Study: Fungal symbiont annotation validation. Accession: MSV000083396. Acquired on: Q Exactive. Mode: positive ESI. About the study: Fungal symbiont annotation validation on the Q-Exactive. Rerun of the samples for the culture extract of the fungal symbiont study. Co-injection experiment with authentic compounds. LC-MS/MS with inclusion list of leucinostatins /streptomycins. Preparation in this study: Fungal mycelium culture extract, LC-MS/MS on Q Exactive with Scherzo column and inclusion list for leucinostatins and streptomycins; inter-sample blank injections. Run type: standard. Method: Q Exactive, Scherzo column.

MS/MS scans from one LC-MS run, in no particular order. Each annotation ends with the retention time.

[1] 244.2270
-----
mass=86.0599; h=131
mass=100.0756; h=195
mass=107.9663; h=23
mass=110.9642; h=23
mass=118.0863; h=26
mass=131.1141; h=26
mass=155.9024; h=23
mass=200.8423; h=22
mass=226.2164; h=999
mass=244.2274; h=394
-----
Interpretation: Likely formula C14H29NO2 ([M+H]+, ion C14H30NO2+). Elutes at 4.46 min.
Peak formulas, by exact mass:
- 86.0599 C4H8NO+ (loss of C10H22O)
- 100.0756 C5H10NO+ (loss of C9H20O)
- 226.2164 C14H28NO+ (loss of H2O)
- 244.2274 C14H30NO2+ precursor

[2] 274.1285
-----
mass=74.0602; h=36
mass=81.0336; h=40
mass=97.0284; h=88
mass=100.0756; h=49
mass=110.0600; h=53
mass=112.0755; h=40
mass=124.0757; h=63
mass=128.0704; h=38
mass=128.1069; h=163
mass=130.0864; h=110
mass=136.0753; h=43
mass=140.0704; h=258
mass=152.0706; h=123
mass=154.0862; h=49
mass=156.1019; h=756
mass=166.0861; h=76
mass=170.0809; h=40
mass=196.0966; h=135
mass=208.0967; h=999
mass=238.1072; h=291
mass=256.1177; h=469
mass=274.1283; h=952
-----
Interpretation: Ion formula C12H20NO6+; adduct and structure open. Elutes at 2.67 min.
Peak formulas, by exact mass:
- 81.0336 C5H5O+ (loss of C7H15NO5)
- 97.0284 C5H5O2+ (loss of C7H15NO4)
- 100.0756 C5H10NO+ (loss of C7H10O5)
- 110.0600 C6H8NO+ (loss of C6H12O5)
- 112.0755 C6H10NO+ (loss of C6H10O5)
- 124.0757 C7H10NO+ (loss of C5H10O5)
- 128.1069 C7H14NO+ (loss of C5H6O5)
- 130.0864 C6H12NO2+ (loss of C6H8O4)
- 136.0753 C8H10NO+ (loss of C4H10O5)
- 140.0704 C7H10NO2+ (loss of C5H10O4)
- 152.0706 C8H10NO2+ (loss of C4H10O4)
- 154.0862 C8H12NO2+ (loss of C4H8O4)
- 156.1019 C8H14NO2+ (loss of C4H6O4)
- 166.0861 C9H12NO2+ (loss of C3H8O4)
- 196.0966 C10H14NO3+ (loss of C2H6O3)
- 208.0967 C11H14NO3+ (loss of CH6O3)
- 238.1072 C12H16NO4+ (loss of 2 H2O)
- 256.1177 C12H18NO5+ (loss of H2O)
- 274.1283 C12H20NO6+ precursor

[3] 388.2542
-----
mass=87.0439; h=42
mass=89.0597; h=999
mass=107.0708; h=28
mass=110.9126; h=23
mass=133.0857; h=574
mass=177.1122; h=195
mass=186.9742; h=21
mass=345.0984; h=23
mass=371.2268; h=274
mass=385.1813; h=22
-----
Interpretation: Best structure, with high confidence: Octaethylene glycol, OCCOCCOCCOCCOCCOCCOCCOCCO (C16H34O9, [M+NH4]+). Likely class: Organooxygen compounds. Elutes at 2.73 min.
Candidates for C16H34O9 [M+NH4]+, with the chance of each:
- Octaethylene glycol, OCCOCCOCCOCCOCCOCCOCCOCCO 91%
- something else 9%
Peak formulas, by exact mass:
- 87.0439 C4H7O2+
- 89.0597 C4H9O2+ (*CCOCCO)
- 133.0857 C6H13O3+ (*CCOCCOCCO)
- 177.1122 C8H17O4+ (*CCOCCOCCOCCO)
- 371.2268 C16H35O9+ (loss of NH3)

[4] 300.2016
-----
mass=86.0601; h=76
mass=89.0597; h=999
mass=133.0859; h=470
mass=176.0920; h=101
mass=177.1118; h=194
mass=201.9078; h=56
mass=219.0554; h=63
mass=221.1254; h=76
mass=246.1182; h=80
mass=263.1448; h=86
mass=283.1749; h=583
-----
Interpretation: Best structure, with high confidence: Hexaethylene glycol, OCCOCCOCCOCCOCCOCCO (C12H26O7, [M+NH4]+). Likely class: Organooxygen compounds. Elutes at 2.45 min.
Candidates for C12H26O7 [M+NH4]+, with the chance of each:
- Hexaethylene glycol, OCCOCCOCCOCCOCCOCCO 92%
- something else 8%
Peak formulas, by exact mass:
- 89.0597 C4H9O2+ (*CCOCCO)
- 133.0859 C6H13O3+ (*CCOCCOCCO)
- 283.1749 C12H27O7+ (loss of NH3)

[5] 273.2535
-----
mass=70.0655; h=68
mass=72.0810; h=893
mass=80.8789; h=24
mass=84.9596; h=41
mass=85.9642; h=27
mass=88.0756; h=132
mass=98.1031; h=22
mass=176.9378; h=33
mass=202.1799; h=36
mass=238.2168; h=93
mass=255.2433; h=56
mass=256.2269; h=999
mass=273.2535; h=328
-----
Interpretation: Ion formula C15H33N2O2+; adduct and structure open. Elutes at 2.80 min.
Peak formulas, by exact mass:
- 70.0655 C4H8N+
- 72.0810 C4H10N+
- 88.0756 C4H10NO+ (loss of C11H23NO)
- 238.2168 C15H28NO+ (loss of H2O + NH3)
- 255.2433 C15H31N2O+ (loss of H2O)
- 256.2269 C15H30NO2+ (loss of NH3)
- 273.2535 C15H33N2O2+ precursor

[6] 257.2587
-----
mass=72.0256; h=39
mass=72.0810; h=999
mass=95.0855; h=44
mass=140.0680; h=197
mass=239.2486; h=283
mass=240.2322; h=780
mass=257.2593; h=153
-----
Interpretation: Likely formula C15H32N2O ([M+H]+, ion C15H33N2O+). Elutes at 2.89 min.
Peak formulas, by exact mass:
- 72.0810 C4H10N+ (loss of C11H23NO)
- 95.0855 C7H11+ (loss of C8H22N2O)
- 239.2486 C15H31N2+ (loss of H2O)
- 240.2322 C15H30NO+ (loss of NH3)
- 257.2593 C15H33N2O+ precursor

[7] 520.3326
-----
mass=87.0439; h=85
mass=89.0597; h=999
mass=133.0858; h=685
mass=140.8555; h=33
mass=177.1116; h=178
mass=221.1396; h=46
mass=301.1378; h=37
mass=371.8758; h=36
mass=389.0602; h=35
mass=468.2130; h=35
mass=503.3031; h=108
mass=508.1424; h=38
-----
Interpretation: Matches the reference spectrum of undecaethylene glycol. Formula C22H46O12, ion [M+NH4]+, structure OCCOCCOCCOCCOCCOCCOCCOCCOCCOCCOCCO. Class: Organic oxygen compounds / Organooxygen compounds. Elutes at 3.04 min.
Peak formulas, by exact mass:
- 87.0439 C4H7O2+
- 89.0597 C4H9O2+ (*CCOCCO)
- 133.0858 C6H13O3+ (*CCOCCOCCO)
- 177.1116 C8H17O4+ (*CCOCCOCCOCCO)

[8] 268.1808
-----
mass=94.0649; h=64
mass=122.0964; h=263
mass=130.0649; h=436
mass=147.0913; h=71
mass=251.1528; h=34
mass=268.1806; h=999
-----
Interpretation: Likely formula C17H21N3 ([M+H]+, ion C17H22N3+). Likely class: Benzene and substituted derivatives. Elutes at 4.22 min.
Peak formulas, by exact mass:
- 94.0649 C6H8N+ (loss of C11H14N2)
- 122.0964 C8H12N+ (loss of C9H10N2)
- 130.0649 C9H8N+ (loss of C8H14N2)
- 147.0913 C9H11N2+ (loss of C8H11N)
- 268.1806 C17H22N3+ precursor

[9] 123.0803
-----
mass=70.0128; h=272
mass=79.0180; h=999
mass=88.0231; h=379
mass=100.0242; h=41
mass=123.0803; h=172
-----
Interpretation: Likely formula C8H10O ([M+H]+, ion C8H11O+). Elutes at 4.39 min.
Peak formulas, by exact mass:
- 79.0180 C5H3O+ (loss of C3H8)
- 123.0803 C8H11O+ precursor

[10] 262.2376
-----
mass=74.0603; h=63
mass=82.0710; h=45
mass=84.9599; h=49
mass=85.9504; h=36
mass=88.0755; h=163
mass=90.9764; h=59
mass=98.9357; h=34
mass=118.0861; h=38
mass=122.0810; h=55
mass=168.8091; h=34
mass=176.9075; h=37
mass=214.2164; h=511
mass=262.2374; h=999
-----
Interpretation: Ion formula C14H32NO3+; adduct and structure open. Likely class: Organonitrogen compounds. Elutes at 4.43 min.
Candidates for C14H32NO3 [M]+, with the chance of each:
- CCCCCCCCCC[N+](O)(CCO)CCO (in silico) 15%
- something else 85%
Peak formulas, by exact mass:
- 74.0603 C3H8NO+ (loss of C11H24O2)
- 88.0755 C4H10NO+ (loss of C10H22O2)
- 118.0861 C5H12NO2+ (loss of C9H20O)
- 122.0810 C4H12NO3+ (loss of C10H20)
- 214.2164 C13H28NO+ (loss of CH4O2)
- 262.2374 C14H32NO3+ precursor

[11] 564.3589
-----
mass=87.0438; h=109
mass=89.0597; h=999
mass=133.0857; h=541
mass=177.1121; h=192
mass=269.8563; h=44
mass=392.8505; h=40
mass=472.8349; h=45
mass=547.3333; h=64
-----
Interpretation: [M+NH4]+ of C24H50O13. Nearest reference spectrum dodecaethylene glycol, OCCOCCOCCOCCOCCOCCOCCOCCOCCOCCOCCOCCO; the fit is partial, so an isomer is as likely. Class: Organic oxygen compounds > Organooxygen compounds. Elutes at 3.13 min.
Peak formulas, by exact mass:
- 87.0438 C4H7O2+
- 89.0597 C4H9O2+
- 133.0857 C6H13O3+
- 177.1121 C8H17O4+
- 547.3333 C24H51O13+ (loss of NH3)

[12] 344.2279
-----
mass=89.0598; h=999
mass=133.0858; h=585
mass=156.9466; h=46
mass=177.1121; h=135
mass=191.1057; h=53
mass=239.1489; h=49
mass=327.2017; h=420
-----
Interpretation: Best structure, with high confidence: heptaethylene glycol, OCCOCCOCCOCCOCCOCCOCCO (C14H30O8, [M+NH4]+). Likely class: Organooxygen compounds. Elutes at 2.58 min.
Candidates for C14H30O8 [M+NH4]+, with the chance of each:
- heptaethylene glycol, OCCOCCOCCOCCOCCOCCOCCO 95%
- something else 5%
Peak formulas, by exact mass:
- 89.0598 C4H9O2+ (*CCOCCO)
- 133.0858 C6H13O3+ (*CCOCCOCCO)
- 177.1121 C8H17O4+ (*CCOCCOCCOCCO)
- 239.1489 C10H23O6+ (*OCCOCCOCCOCCOCCO)
- 327.2017 C14H31O8+ (loss of NH3)
